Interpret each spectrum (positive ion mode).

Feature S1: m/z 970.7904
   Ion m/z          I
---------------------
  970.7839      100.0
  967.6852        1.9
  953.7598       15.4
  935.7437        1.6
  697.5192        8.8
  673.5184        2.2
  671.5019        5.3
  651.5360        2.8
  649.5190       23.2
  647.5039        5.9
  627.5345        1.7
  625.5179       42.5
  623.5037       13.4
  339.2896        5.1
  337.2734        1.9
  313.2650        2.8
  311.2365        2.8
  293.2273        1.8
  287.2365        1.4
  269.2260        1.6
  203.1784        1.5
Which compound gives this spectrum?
triacylglycerol; TG 60:11; C63H100O6; [M+NH4]+. Elutes at 10.0 min.
Peak assignments: 293.2273 C22H29+; 311.2365 C22H31O+; 337.2734 C21H37O3+; 339.2896 C21H39O3+; 623.5037 C41H67O4+; 625.5179 C41H69O4+; 627.5345 C41H71O4+; 647.5039 C43H67O4+; 649.5190 C43H69O4+; 651.5360 C43H71O4+; 671.5019 C45H67O4+; 673.5184 C45H69O4+; 697.5192 C47H69O4+; 953.7598 C63H101O6+ loss of NH3; 970.7839 C63H104NO6+ (precursor)

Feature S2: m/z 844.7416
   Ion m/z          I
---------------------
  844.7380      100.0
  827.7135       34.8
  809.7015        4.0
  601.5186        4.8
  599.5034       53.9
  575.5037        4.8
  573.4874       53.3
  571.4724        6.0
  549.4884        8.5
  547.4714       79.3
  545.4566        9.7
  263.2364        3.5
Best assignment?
[M+NH4]+ of TG 50:4, C53H94O6 (rule-based lipid annotation). Elutes at 9.9 min.
Peak assignments: 263.2364 C18H31O+; 545.4566 C35H61O4+; 547.4714 C35H63O4+; 549.4884 C35H65O4+; 571.4724 C37H63O4+; 573.4874 C37H65O4+; 575.5037 C37H67O4+; 599.5034 C39H67O4+; 601.5186 C39H69O4+; 809.7015 C53H93O5+ loss of H2O + NH3; 827.7135 C53H95O6+ loss of NH3; 844.7380 C53H98NO6+ (precursor)

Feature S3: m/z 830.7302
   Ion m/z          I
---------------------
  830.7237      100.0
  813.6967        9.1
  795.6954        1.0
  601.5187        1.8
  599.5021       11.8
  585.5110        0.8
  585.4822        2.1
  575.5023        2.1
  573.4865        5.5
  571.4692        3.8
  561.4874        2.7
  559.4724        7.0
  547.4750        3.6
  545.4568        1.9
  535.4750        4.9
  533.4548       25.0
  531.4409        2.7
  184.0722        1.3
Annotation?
Lipid: TG 49:4 (C52H92O6, [M+NH4]+). Sum composition; the individual chains are not resolved. Elutes at 9.8 min.
Peak assignments: 531.4409 C34H59O4+; 533.4548 C34H61O4+; 535.4750 C34H63O4+; 545.4568 C35H61O4+; 547.4750 C35H63O4+; 559.4724 C36H63O4+; 561.4874 C36H65O4+; 571.4692 C37H63O4+; 573.4865 C37H65O4+; 575.5023 C37H67O4+; 599.5021 C39H67O4+; 601.5187 C39H69O4+; 813.6967 C52H93O6+ loss of NH3; 830.7237 C52H96NO6+ (precursor)

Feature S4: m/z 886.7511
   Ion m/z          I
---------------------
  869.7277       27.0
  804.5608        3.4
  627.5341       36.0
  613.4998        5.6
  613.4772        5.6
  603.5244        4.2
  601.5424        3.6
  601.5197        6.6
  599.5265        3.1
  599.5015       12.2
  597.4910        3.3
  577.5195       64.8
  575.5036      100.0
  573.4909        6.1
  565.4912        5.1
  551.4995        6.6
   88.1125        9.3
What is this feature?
Tentative composition C55H100NO7+. Elutes at 9.8 min.
Peak assignments: 551.4995 C35H67O4+; 573.4909 C37H65O4+; 575.5036 C37H67O4+; 577.5195 C37H69O4+; 599.5015 C39H67O4+; 601.5197 C39H69O4+; 613.4772 C39H65O5+; 613.4998 C36H69O7+; 627.5341 C41H71O4+; 869.7277 C55H97O7+ loss of NH3

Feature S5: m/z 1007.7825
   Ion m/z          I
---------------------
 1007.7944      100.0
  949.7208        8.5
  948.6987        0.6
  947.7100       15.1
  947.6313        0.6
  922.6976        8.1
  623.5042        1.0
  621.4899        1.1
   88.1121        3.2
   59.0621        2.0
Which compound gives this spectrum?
Composition C65H103N2O6+; not identified further. Another ion of the same compound would help confirm this. Elutes at 9.7 min.
Peak assignments: 88.1121 C5H14N+; 621.4899 C41H65O4+; 922.6976 C60H92NO6+ loss of C5H11N; 947.7100 C63H95O6+ loss of C2H8N2; 949.7208 C63H97O6+ loss of C2H6N2

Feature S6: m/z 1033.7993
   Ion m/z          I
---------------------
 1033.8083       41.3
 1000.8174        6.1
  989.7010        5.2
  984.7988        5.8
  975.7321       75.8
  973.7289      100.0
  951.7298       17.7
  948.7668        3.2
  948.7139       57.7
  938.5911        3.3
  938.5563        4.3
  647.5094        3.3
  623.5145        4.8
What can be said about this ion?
Composition C67H105N2O6+; not identified further. Another ion of the same compound would help confirm this. Elutes at 9.9 min.
Peak assignments: 948.7139 C62H94NO6+ loss of C5H11N; 973.7289 C65H97O6+ loss of C2H8N2; 1033.8083 C67H105N2O6+ (precursor)

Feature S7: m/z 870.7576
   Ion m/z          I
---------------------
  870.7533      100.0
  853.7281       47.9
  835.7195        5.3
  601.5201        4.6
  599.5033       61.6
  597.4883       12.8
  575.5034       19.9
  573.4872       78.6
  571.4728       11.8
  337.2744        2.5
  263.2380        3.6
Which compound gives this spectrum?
Level 3: TG 52:5 | C55H96O6 | [M+NH4]+. Elutes at 10.0 min.
Peak assignments: 263.2380 C18H31O+; 571.4728 C37H63O4+; 573.4872 C37H65O4+; 575.5034 C37H67O4+; 597.4883 C39H65O4+; 599.5033 C39H67O4+; 601.5201 C39H69O4+; 835.7195 C55H95O5+ loss of H2O + NH3; 853.7281 C55H97O6+ loss of NH3; 870.7533 C55H100NO6+ (precursor)

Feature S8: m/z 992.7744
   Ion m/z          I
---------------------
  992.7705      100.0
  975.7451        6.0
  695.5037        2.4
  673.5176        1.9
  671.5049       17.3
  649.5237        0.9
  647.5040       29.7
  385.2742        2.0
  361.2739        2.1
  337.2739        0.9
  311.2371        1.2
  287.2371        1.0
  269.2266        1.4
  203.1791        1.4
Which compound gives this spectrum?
Lipid: TG 62:14 (C65H98O6, [M+NH4]+). Elutes at 9.8 min.
Peak assignments: 203.1791 C15H23+; 269.2266 C20H29+; 311.2371 C22H31O+; 361.2739 C23H37O3+; 385.2742 C25H37O3+; 647.5040 C43H67O4+; 671.5049 C45H67O4+; 673.5176 C45H69O4+; 695.5037 C47H67O4+; 975.7451 C65H99O6+ loss of NH3; 992.7705 C65H102NO6+ (precursor)

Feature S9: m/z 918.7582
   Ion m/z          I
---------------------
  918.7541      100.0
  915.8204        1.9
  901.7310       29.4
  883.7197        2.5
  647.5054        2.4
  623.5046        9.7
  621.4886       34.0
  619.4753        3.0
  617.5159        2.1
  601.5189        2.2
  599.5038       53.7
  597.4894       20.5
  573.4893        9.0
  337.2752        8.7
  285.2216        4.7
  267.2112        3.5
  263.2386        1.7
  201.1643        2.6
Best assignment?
Level 3: TG 56:9 | C59H96O6 | [M+NH4]+. Elutes at 9.8 min.
Peak assignments: 201.1643 C15H21+; 267.2112 C20H27+; 285.2216 C20H29O+; 337.2752 C21H37O3+; 573.4893 C37H65O4+; 597.4894 C39H65O4+; 599.5038 C39H67O4+; 601.5189 C39H69O4+; 619.4753 C41H63O4+; 621.4886 C41H65O4+; 623.5046 C41H67O4+; 647.5054 C43H67O4+; 883.7197 C59H95O5+ loss of H2O + NH3; 901.7310 C59H97O6+ loss of NH3; 918.7541 C59H100NO6+ (precursor)

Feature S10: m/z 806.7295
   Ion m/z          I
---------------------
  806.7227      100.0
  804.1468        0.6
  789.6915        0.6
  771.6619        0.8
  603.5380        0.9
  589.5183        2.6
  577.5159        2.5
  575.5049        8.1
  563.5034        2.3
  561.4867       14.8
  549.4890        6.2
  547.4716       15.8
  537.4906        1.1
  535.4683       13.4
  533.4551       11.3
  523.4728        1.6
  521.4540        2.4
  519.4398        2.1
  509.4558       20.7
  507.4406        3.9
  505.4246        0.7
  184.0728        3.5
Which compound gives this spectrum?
triacylglycerol; TG 47:2; C50H92O6; [M+NH4]+. Elutes at 10.0 min.
Peak assignments: 507.4406 C32H59O4+; 509.4558 C32H61O4+; 519.4398 C33H59O4+; 521.4540 C33H61O4+; 523.4728 C33H63O4+; 533.4551 C34H61O4+; 535.4683 C34H63O4+; 537.4906 C34H65O4+; 547.4716 C35H63O4+; 549.4890 C35H65O4+; 561.4867 C36H65O4+; 563.5034 C36H67O4+; 575.5049 C37H67O4+; 577.5159 C37H69O4+; 589.5183 C38H69O4+; 603.5380 C39H71O4+; 806.7227 C50H96NO6+ (precursor)

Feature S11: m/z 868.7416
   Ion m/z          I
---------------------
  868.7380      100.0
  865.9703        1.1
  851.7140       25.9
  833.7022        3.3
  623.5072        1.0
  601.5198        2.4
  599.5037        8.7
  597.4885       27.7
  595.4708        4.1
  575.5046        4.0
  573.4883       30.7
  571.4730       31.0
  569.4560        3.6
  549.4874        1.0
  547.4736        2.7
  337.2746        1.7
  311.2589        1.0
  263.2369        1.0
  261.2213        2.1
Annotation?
triacylglycerol; TG 52:6; C55H94O6; [M+NH4]+. Elutes at 9.8 min.
Peak assignments: 261.2213 C18H29O+; 337.2746 C21H37O3+; 547.4736 C35H63O4+; 569.4560 C37H61O4+; 571.4730 C37H63O4+; 573.4883 C37H65O4+; 575.5046 C37H67O4+; 595.4708 C39H63O4+; 597.4885 C39H65O4+; 599.5037 C39H67O4+; 601.5198 C39H69O4+; 833.7022 C55H93O5+ loss of H2O + NH3; 851.7140 C55H95O6+ loss of NH3; 868.7380 C55H98NO6+ (precursor)

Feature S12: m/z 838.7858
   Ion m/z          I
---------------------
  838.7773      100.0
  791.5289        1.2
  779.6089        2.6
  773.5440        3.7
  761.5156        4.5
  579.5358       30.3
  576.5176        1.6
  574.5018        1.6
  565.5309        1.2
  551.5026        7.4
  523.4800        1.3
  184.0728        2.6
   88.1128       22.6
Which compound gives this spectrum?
Composition C52H104NO6+; not identified further. Class: Glycerolipids. Elutes at 10.0 min.
Peak assignments: 551.5026 C35H67O4+; 574.5018 C33H68NO6+; 576.5176 C33H70NO6+; 579.5358 C37H71O4+; 838.7773 C52H104NO6+ (precursor)

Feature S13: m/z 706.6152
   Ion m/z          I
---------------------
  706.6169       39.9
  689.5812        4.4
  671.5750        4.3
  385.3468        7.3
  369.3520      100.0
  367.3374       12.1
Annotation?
Lipid CE 20:4;O (C47H76O3, [M+NH4]+); chains and positions are not fixed. Elutes at 9.8 min.
Peak assignments: 367.3374 C27H43+; 369.3520 C27H45+; 385.3468 C27H45O+; 671.5750 C47H75O2+ loss of H2O + NH3; 689.5812 C47H77O3+ loss of NH3; 706.6169 C47H80NO3+ (precursor)

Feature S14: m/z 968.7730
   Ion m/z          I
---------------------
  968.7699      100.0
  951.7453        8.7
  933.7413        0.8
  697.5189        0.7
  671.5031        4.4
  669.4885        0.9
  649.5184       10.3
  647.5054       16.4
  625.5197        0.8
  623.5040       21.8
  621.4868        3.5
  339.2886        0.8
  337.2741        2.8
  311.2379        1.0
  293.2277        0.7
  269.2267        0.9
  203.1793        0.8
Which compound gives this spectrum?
triacylglycerol; TG 60:12; C63H98O6; [M+NH4]+. Elutes at 9.8 min.
Peak assignments: 269.2267 C20H29+; 311.2379 C22H31O+; 337.2741 C21H37O3+; 621.4868 C41H65O4+; 623.5040 C41H67O4+; 647.5054 C43H67O4+; 649.5184 C43H69O4+; 671.5031 C45H67O4+; 951.7453 C63H99O6+ loss of NH3; 968.7699 C63H102NO6+ (precursor)

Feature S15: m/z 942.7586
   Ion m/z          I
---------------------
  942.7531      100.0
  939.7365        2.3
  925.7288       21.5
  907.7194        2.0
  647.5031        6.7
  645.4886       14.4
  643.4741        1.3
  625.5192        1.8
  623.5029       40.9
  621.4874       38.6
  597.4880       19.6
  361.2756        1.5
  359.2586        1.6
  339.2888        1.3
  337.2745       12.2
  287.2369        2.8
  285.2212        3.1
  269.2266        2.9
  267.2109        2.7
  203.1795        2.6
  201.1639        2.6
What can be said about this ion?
Lipid: TG 58:11 (C61H96O6, [M+NH4]+). Elutes at 9.7 min.
Peak assignments: 201.1639 C15H21+; 203.1795 C15H23+; 267.2109 C20H27+; 269.2266 C20H29+; 285.2212 C20H29O+; 287.2369 C20H31O+; 337.2745 C21H37O3+; 597.4880 C39H65O4+; 621.4874 C41H65O4+; 623.5029 C41H67O4+; 625.5192 C41H69O4+; 645.4886 C43H65O4+; 647.5031 C43H67O4+; 907.7194 C61H95O5+ loss of H2O + NH3; 925.7288 C61H97O6+ loss of NH3; 942.7531 C61H100NO6+ (precursor)

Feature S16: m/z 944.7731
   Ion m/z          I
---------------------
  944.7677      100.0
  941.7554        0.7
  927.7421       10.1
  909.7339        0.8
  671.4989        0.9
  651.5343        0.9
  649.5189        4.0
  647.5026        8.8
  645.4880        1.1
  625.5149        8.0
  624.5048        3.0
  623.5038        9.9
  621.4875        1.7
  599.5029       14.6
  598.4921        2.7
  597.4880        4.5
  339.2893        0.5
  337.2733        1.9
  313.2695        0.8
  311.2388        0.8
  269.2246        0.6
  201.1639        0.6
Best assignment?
Level 3: TG 58:10 | C61H98O6 | [M+NH4]+. Elutes at 9.8 min.
Peak assignments: 201.1639 C15H21+; 269.2246 C20H29+; 311.2388 C22H31O+; 337.2733 C21H37O3+; 597.4880 C39H65O4+; 599.5029 C39H67O4+; 621.4875 C41H65O4+; 623.5038 C41H67O4+; 625.5149 C41H69O4+; 645.4880 C43H65O4+; 647.5026 C43H67O4+; 649.5189 C43H69O4+; 651.5343 C43H71O4+; 671.4989 C45H67O4+; 909.7339 C61H97O5+ loss of H2O + NH3; 927.7421 C61H99O6+ loss of NH3; 944.7677 C61H102NO6+ (precursor)

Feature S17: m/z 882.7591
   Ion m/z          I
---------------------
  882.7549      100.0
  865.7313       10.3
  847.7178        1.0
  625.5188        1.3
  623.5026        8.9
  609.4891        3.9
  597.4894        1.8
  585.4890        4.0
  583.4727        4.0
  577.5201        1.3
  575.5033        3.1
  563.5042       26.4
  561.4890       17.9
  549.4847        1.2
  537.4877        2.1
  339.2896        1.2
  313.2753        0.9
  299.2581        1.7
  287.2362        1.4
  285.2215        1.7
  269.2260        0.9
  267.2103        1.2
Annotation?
triacylglycerol; TG 53:6; C56H96O6; [M+NH4]+. Elutes at 10.0 min.
Peak assignments: 267.2103 C20H27+; 285.2215 C20H29O+; 287.2362 C20H31O+; 299.2581 C18H35O3+; 339.2896 C21H39O3+; 537.4877 C34H65O4+; 549.4847 C35H65O4+; 561.4890 C36H65O4+; 563.5042 C36H67O4+; 575.5033 C37H67O4+; 577.5201 C37H69O4+; 583.4727 C38H63O4+; 585.4890 C38H65O4+; 597.4894 C39H65O4+; 609.4891 C40H65O4+; 623.5026 C41H67O4+; 625.5188 C41H69O4+; 865.7313 C56H97O6+ loss of NH3; 882.7549 C56H100NO6+ (precursor)

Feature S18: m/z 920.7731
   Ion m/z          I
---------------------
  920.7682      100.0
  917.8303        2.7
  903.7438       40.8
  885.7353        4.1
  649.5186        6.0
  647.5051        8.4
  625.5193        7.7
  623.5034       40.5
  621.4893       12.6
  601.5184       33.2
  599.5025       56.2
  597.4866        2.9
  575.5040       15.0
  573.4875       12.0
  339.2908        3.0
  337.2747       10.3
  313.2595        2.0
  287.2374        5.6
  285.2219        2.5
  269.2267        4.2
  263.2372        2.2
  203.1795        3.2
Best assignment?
Lipid: TG 56:8 (C59H98O6, [M+NH4]+). Elutes at 10.0 min.
Peak assignments: 203.1795 C15H23+; 269.2267 C20H29+; 285.2219 C20H29O+; 287.2374 C20H31O+; 337.2747 C21H37O3+; 339.2908 C21H39O3+; 573.4875 C37H65O4+; 575.5040 C37H67O4+; 597.4866 C39H65O4+; 599.5025 C39H67O4+; 601.5184 C39H69O4+; 621.4893 C41H65O4+; 623.5034 C41H67O4+; 625.5193 C41H69O4+; 647.5051 C43H67O4+; 649.5186 C43H69O4+; 885.7353 C59H97O5+ loss of H2O + NH3; 903.7438 C59H99O6+ loss of NH3; 920.7682 C59H102NO6+ (precursor)

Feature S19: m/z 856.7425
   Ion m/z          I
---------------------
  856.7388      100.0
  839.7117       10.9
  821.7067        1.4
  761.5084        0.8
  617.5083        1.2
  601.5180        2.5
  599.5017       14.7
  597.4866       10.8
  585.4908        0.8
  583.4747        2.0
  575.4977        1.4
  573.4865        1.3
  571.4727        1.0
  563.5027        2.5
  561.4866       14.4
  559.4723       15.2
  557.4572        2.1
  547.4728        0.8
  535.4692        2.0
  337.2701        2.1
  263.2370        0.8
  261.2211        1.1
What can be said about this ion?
triacylglycerol; TG 51:5; C54H94O6; [M+NH4]+. Sum composition; the individual chains are not resolved. Elutes at 9.9 min.
Peak assignments: 261.2211 C18H29O+; 263.2370 C18H31O+; 535.4692 C34H63O4+; 547.4728 C35H63O4+; 557.4572 C36H61O4+; 559.4723 C36H63O4+; 561.4866 C36H65O4+; 563.5027 C36H67O4+; 571.4727 C37H63O4+; 573.4865 C37H65O4+; 583.4747 C38H63O4+; 585.4908 C38H65O4+; 597.4866 C39H65O4+; 599.5017 C39H67O4+; 601.5180 C39H69O4+; 821.7067 C54H93O5+ loss of H2O + NH3; 839.7117 C54H95O6+ loss of NH3; 856.7388 C54H98NO6+ (precursor)

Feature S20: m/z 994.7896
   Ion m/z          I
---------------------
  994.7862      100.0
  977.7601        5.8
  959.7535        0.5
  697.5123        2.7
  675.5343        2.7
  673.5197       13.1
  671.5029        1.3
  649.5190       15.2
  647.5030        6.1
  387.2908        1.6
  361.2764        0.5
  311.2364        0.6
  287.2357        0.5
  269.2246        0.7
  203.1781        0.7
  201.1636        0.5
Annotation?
Level 3: TG 62:13 | C65H100O6 | [M+NH4]+. Elutes at 9.9 min.
Peak assignments: 203.1781 C15H23+; 269.2246 C20H29+; 311.2364 C22H31O+; 387.2908 C25H39O3+; 647.5030 C43H67O4+; 649.5190 C43H69O4+; 671.5029 C45H67O4+; 673.5197 C45H69O4+; 675.5343 C45H71O4+; 977.7601 C65H101O6+ loss of NH3; 994.7862 C65H104NO6+ (precursor)

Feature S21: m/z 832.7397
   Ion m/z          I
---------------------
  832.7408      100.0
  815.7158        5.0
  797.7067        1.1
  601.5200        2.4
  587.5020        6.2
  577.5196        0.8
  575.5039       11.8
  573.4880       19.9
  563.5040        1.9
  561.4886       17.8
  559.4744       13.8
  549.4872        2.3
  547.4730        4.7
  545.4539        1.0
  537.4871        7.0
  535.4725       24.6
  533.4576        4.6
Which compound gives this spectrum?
Level 3: TG 49:3 | C52H94O6 | [M+NH4]+. Elutes at 10.0 min.
Peak assignments: 533.4576 C34H61O4+; 535.4725 C34H63O4+; 537.4871 C34H65O4+; 545.4539 C35H61O4+; 547.4730 C35H63O4+; 549.4872 C35H65O4+; 559.4744 C36H63O4+; 561.4886 C36H65O4+; 563.5040 C36H67O4+; 573.4880 C37H65O4+; 575.5039 C37H67O4+; 587.5020 C38H67O4+; 601.5200 C39H69O4+; 797.7067 C52H93O5+ loss of H2O + NH3; 815.7158 C52H95O6+ loss of NH3; 832.7408 C52H98NO6+ (precursor)

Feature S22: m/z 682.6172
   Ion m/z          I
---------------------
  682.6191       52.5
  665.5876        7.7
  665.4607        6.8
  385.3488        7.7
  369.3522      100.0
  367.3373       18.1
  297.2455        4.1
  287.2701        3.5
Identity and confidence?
Lipid CE 18:2;O (C45H76O3, [M+NH4]+); chains and positions are not fixed. Elutes at 9.9 min.
Peak assignments: 367.3373 C27H43+; 369.3522 C27H45+; 385.3488 C27H45O+; 665.5876 C45H77O3+ loss of NH3; 682.6191 C45H80NO3+ (precursor)

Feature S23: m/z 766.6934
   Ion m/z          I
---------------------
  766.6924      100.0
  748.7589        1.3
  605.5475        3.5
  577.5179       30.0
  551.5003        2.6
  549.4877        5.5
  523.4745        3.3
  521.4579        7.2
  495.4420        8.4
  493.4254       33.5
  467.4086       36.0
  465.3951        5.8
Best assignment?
triacylglycerol; TG 44:1; C47H88O6; [M+NH4]+. Elutes at 9.8 min.
Peak assignments: 465.3951 C29H53O4+; 467.4086 C29H55O4+; 493.4254 C31H57O4+; 495.4420 C31H59O4+; 521.4579 C33H61O4+; 523.4745 C33H63O4+; 549.4877 C35H65O4+; 551.5003 C35H67O4+; 577.5179 C37H69O4+ loss of C10H23NO2; 605.5475 C39H73O4+ loss of C8H19NO2; 766.6924 C47H92NO6+ (precursor)

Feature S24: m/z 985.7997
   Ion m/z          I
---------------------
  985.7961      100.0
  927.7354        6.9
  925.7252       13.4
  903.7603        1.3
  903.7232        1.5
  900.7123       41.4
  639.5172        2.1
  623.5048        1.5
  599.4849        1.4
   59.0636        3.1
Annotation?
Composition C63H105N2O6+; not identified further. Another ion of the same compound would help confirm this. Elutes at 10.0 min.
Peak assignments: 639.5172 C45H67O2+; 900.7123 C58H94NO6+ loss of C5H11N; 925.7252 C61H97O6+ loss of C2H8N2; 927.7354 C61H99O6+ loss of C2H6N2; 985.7961 C63H105N2O6+ (precursor)

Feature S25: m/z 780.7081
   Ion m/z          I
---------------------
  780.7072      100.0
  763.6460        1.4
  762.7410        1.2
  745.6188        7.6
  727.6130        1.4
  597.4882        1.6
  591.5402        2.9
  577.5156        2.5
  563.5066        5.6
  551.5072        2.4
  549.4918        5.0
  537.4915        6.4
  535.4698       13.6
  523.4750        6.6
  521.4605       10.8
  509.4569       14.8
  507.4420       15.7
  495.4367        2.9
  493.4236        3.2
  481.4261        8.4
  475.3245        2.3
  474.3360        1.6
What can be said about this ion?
Level 3: TG 45:1 | C48H90O6 | [M+NH4]+. Elutes at 10.0 min.
Peak assignments: 481.4261 C30H57O4+; 493.4236 C31H57O4+; 495.4367 C31H59O4+; 507.4420 C32H59O4+; 509.4569 C32H61O4+; 521.4605 C33H61O4+; 523.4750 C33H63O4+; 535.4698 C34H63O4+; 537.4915 C34H65O4+; 549.4918 C35H65O4+; 551.5072 C35H67O4+; 563.5066 C36H67O4+; 577.5156 C37H69O4+; 780.7072 C48H94NO6+ (precursor)

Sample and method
Source: Rattus norvegicus
Run details: method: RP LC-QTOF; material: plasma
Title: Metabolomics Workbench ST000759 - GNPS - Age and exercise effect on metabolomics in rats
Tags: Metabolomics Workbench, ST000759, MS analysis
